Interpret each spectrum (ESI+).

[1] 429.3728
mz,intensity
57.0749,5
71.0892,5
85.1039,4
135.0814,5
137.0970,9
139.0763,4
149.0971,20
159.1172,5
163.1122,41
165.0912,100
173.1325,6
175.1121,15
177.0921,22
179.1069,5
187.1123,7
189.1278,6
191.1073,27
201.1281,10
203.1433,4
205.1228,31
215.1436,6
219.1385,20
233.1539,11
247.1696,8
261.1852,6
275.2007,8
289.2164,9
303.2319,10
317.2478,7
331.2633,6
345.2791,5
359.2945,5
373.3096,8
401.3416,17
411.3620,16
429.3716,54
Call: Composition C29H49O2+; not identified further. Likely class: Prenol lipids. May be an in-source fragment. Confidence 0.99. Retention time: 10.9 min.
Peak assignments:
  429.3716 C29H49O2+ (precursor)
  411.3620 C29H47O+ (H2O lost)
  401.3416 C27H45O2+ (C2H4 lost)
  373.3096 C25H41O2+ (C4H8 lost)
  359.2945 C24H39O2+ (C5H10 lost)
  345.2791 C23H37O2+ (C6H12 lost)
  331.2633 C22H35O2+ (C7H14 lost)
  317.2478 C21H33O2+ (C8H16 lost)
  303.2319 C20H31O2+ (C9H18 lost)
  289.2164 C19H29O2+ (C10H20 lost)
  275.2007 C18H27O2+ (C11H22 lost)
  261.1852 C17H25O2+ (C12H24 lost)
  247.1696 C16H23O2+ (C13H26 lost)
  233.1539 C15H21O2+ (C14H28 lost)
  219.1385 C14H19O2+
  215.1436 C15H19O+
  205.1228 C13H17O2+
  203.1433 C14H19O+
  201.1281 C14H17O+
  191.1073 C12H15O2+
  189.1278 C13H17O+
  187.1123 C13H15O+
  179.1069 C11H15O2+
  177.0921 C11H13O2+
  175.1121 C12H15O+
  173.1325 C13H17+
  165.0912 C10H13O2+
  163.1122 C11H15O+
  159.1172 C12H15+
  149.0971 C10H13O+
  139.0763 C8H11O2+
  137.0970 C9H13O+
  135.0814 C9H11O+

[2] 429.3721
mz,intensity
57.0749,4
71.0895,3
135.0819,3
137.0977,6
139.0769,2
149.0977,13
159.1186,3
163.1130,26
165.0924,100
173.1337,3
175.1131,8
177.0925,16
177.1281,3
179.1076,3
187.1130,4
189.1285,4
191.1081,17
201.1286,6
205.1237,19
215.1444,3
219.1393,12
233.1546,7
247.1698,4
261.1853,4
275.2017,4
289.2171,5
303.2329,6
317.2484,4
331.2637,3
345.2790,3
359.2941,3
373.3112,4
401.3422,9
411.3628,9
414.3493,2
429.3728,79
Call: Composition C29H49O2+; not identified further. Likely class: Prenol lipids. Confidence 0.99. Retention time: 10.7 min.
Peak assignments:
  429.3728 C29H49O2+ (precursor)
  411.3628 C29H47O+ (H2O lost)
  401.3422 C27H45O2+ (C2H4 lost)
  373.3112 C25H41O2+ (C4H8 lost)
  303.2329 C20H31O2+ (C9H18 lost)
  289.2171 C19H29O2+ (C10H20 lost)
  275.2017 C18H27O2+ (C11H22 lost)
  233.1546 C15H21O2+ (C14H28 lost)
  219.1393 C14H19O2+
  205.1237 C13H17O2+
  201.1286 C14H17O+
  191.1081 C12H15O2+
  187.1130 C13H15O+
  177.0925 C11H13O2+
  175.1131 C12H15O+
  165.0924 C10H13O2+
  163.1130 C11H15O+

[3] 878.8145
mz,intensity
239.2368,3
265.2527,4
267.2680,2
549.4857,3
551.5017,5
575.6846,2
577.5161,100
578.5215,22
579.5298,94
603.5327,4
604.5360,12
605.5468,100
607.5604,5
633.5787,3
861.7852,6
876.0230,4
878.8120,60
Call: Lipid: TG 52:1 (C55H104O6, [M+NH4]+). Retention time: 10.9 min.
Peak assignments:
  878.8120 C55H108NO6+ (precursor)
  577.5161 C37H69O4+
  551.5017 C35H67O4+
  265.2527 C18H33O+

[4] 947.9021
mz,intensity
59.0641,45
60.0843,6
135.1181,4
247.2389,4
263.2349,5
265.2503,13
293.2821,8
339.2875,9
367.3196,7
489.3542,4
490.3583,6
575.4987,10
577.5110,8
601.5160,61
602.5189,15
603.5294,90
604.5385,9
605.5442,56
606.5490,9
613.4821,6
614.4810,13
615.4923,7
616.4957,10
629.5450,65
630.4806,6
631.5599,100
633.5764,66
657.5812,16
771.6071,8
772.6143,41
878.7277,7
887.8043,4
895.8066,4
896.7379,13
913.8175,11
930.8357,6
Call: No confident match or formula. Retention time: 10.8 min.

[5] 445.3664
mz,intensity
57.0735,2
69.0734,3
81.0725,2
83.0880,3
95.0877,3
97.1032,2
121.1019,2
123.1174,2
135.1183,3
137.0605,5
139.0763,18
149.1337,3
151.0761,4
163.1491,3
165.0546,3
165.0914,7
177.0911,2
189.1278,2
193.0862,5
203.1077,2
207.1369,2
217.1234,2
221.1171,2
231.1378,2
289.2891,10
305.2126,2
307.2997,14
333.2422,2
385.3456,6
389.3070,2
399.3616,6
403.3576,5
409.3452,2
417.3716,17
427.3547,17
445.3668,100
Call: Composition C29H49O3+; not identified further. Confidence 0.98. Retention time: 10.7 min.
Peak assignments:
  445.3668 C29H49O3+ (precursor)
  417.3716 C28H49O2+ (CO lost)
  409.3452 C29H45O+ (2 H2O lost)
  403.3576 C27H47O2+ (C2H2O lost)
  399.3616 C28H47O+ (CH2O2 lost)
  389.3070 C25H41O3+ (C4H8 lost)
  385.3456 C27H45O+ (C2H4O2 lost)
  333.2422 C21H33O3+ (C8H16 lost)
  307.2997 C21H39O+ (C8H10O2 lost)
  305.2126 C19H29O3+ (C10H20 lost)
  289.2891 C21H37+ (C8H12O3 lost)
  231.1378 C15H19O2+
  221.1171 C13H17O3+
  217.1234 C14H17O2+
  207.1369 C13H19O2+
  203.1077 C13H15O2+
  193.0862 C11H13O3+
  189.1278 C13H17O+
  177.0911 C11H13O2+
  165.0914 C10H13O2+
  165.0546 C9H9O3+
  163.1491 C12H19+
  151.0761 C9H11O2+
  149.1337 C11H17+
  139.0763 C8H11O2+
  137.0605 C8H9O2+
  123.1174 C9H15+
  121.1019 C9H13+

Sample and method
Organism or sample type: Homo sapiens
Material: white subcutaneous adipose tissue
Method: QTOF positive mode
Title: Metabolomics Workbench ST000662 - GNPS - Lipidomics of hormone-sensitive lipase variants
